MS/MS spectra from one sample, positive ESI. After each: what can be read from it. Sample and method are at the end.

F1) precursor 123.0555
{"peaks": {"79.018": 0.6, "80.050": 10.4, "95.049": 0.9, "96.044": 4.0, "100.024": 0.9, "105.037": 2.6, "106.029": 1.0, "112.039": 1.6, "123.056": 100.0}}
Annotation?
[M+H]+ of C6H6N2O: Nicotinamide, NC(=O)c1cccnc1. RT = 0.3 min.
Annotated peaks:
  79.018: C5H3O+
  80.050: C5H6N+
  96.044: C5H6NO+
  106.029: C6H4NO+
  123.056: precursor
Possible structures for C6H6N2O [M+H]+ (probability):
  Nicotinamide, NC(=O)c1cccnc1 92%
  none of these 8%

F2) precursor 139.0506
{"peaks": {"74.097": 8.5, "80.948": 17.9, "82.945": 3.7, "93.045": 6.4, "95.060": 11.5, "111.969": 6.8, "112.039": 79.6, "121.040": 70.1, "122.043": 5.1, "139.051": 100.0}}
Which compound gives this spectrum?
Likely formula C6H6N2O2 ([M+H]+, ion C6H7N2O2+). RT = 0.3 min.
Annotated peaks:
  93.045: C5H5N2+
  95.060: C5H7N2+
  112.039: C5H6NO2+
  121.040: C6H5N2O+
  139.051: precursor
Possible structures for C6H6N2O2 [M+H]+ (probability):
  2-aminonicotinic acid, Nc1ncccc1C(=O)O 9%
  Urocanic acid, O=C(O)C=Cc1cnc[nH]1 8%
  none of these 83%

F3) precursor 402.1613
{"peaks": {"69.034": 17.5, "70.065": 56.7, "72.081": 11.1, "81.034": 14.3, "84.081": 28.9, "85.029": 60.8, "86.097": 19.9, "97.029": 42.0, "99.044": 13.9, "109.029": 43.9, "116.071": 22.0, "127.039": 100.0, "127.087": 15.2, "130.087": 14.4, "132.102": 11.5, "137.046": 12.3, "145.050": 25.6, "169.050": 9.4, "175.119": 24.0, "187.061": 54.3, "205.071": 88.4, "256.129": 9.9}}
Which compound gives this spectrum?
Composition C14H28NO12+; not identified further. RT = 0.3 min.
Annotated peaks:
  69.034: C4H5O+
  81.034: C5H5O+
  85.029: C4H5O2+
  97.029: C5H5O2+
  99.044: C5H7O2+
  109.029: C6H5O2+
  127.039: C6H7O3+
  145.050: C6H9O4+
  169.050: C8H9O4+
  187.061: C8H11O5+
  205.071: C8H13O6+

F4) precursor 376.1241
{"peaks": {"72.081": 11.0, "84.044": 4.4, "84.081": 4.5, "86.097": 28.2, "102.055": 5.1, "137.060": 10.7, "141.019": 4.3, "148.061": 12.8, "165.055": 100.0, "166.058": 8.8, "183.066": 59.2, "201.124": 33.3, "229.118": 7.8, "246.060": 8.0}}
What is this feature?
Composition C15H22NO10+; not identified further. RT = 0.8 min.
Annotated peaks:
  137.060: C8H9O2+
  141.019: C6H5O4+
  165.055: C9H9O3+
  183.066: C9H11O4+

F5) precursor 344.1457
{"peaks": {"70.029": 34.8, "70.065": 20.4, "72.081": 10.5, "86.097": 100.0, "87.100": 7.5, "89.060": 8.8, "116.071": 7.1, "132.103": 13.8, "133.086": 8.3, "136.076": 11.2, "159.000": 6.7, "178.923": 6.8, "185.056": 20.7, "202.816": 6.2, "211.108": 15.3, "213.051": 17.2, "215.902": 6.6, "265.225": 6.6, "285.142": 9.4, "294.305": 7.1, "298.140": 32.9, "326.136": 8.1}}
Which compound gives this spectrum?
Likely formula C14H21N3O7 ([M+H]+, ion C14H22N3O7+). Likely class: Carboxylic acids and derivatives. RT = 1.1 min.
Annotated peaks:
  70.029: C3H4NO+
  70.065: C4H8N+
  72.081: C4H10N+
  86.097: C5H12N+
  89.060: C4H9O2+
  116.071: C5H10NO2+
  132.103: C6H14NO2+
  133.086: C6H13O3+
  136.076: C8H10NO+
  185.056: C7H9N2O4+
  211.108: C10H15N2O3+
  213.051: C8H9N2O5+
  298.140: C13H20N3O5+
  326.136: C14H20N3O6+

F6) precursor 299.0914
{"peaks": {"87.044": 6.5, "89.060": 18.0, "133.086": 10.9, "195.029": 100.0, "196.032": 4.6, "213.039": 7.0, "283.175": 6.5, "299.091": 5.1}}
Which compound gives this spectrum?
Likely formula C17H14O5 ([M+H]+, ion C17H15O5+). RT = 4.4 min.
Annotated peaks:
  87.044: C4H7O2+
  195.029: C9H7O5+
  299.091: precursor
Possible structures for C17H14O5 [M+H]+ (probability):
  Lawinal, Cc1c(O)c(C=O)c2c(c1O)C(=O)CC(c1ccccc1)O2 4%
  O=Cc1c(O)c(C=O)c2c(c1O)CCC(c1ccccc1)O2 4%
  8-formyl7-hydroxy-5-methoxyflavanone, COc1cc(O)c(C=O)c2c1C(=O)CC(c1ccccc1)O2 3%
  none of these 89%

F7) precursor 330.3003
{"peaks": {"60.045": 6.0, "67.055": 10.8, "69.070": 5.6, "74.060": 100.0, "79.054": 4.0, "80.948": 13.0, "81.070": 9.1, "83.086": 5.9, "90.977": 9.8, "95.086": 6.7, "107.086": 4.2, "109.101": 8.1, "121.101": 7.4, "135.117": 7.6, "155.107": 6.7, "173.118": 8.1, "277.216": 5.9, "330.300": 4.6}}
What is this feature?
Composition C19H40NO3+; not identified further. RT = 4.9 min.
Annotated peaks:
  60.045: C2H6NO+
  67.055: C5H7+
  69.070: C5H9+
  74.060: C3H8NO+
  79.054: C6H7+
  81.070: C6H9+
  83.086: C6H11+
  95.086: C7H11+
  107.086: C8H11+
  109.101: C8H13+
  121.101: C9H13+
  135.117: C10H15+
  155.107: C9H15O2+
  173.118: C9H17O3+
  330.300: precursor

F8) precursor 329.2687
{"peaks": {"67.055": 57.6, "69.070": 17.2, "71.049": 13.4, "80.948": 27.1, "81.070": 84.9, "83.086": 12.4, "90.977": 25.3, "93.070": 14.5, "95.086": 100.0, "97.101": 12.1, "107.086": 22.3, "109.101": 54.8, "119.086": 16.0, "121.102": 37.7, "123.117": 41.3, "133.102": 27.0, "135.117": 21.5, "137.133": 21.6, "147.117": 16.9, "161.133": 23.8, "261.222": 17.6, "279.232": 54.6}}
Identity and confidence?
Level 3: related to the [M+H]+ ion of 8-hydroxy-8-(3-octyloxiran-2-yl)octanoic acid, CCCCCCCCC1OC1C(O)CCCCCCC(=O)O, with +CH2 (+14.0157 Da). Likely C19H36O4, observed as [M+H]+. The link is tentative. RT = 5.3 min.
Annotated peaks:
  81.070: C6H9+
  83.086: C6H11+
  93.070: C7H9+
  95.086: C7H11+
  97.101: C7H13+
  107.086: C8H11+
  109.101: C8H13+
  119.086: C9H11+
  121.102: C9H13+
  123.117: C9H15+
  133.102: C10H13+
  135.117: C10H15+
  137.133: C10H17+
  147.117: C11H15+
  161.133: C12H17+
  261.222: C18H29O+
  279.232: C18H31O2+

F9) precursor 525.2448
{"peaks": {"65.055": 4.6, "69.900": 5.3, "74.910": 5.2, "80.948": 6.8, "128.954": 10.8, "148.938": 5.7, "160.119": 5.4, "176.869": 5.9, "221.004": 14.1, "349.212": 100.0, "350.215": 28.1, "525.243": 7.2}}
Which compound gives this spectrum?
Unassigned. RT = 5.5 min

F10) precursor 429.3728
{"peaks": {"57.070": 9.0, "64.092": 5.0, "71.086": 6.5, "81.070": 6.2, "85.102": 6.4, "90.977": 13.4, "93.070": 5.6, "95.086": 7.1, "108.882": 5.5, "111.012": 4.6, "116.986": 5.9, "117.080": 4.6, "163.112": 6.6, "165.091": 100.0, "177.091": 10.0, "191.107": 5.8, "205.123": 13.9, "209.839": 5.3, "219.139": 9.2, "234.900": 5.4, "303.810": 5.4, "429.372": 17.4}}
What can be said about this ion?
Composition C29H49O2+; not identified further. RT = 8.1 min.
Annotated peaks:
  57.070: C4H9+
  71.086: C5H11+
  81.070: C6H9+
  85.102: C6H13+
  93.070: C7H9+
  95.086: C7H11+
  163.112: C11H15O+
  165.091: C10H13O2+
  177.091: C11H13O2+
  191.107: C12H15O2+
  205.123: C13H17O2+
  219.139: C14H19O2+
  429.372: precursor

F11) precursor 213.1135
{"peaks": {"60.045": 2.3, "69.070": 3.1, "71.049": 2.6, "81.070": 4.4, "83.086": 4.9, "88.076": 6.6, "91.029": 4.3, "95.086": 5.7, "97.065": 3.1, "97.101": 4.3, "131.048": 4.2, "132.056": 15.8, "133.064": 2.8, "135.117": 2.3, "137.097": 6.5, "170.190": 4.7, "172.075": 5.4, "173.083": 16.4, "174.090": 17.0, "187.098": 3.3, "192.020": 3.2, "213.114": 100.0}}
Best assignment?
Ion formula probably C12H13N4+. This ion alone may not settle the call. RT = 8.2 min.
Annotated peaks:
  69.070: C5H9+
  81.070: C6H9+
  91.029: C5H3N2+
  131.048: C7H5N3+•
  132.056: C7H6N3+
  133.064: C7H7N3+•
  172.075: C9H8N4+•
  173.083: C9H9N4+
  174.090: C9H10N4+•
  187.098: C10H11N4+
  213.114: precursor

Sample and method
Species: Mus musculus
Mass spectrometer: Q Exactive
Treatment: mono-colonized with Prevotella disiens
Material: feces
Data set: Mono-Colonized GF Reporter Mice
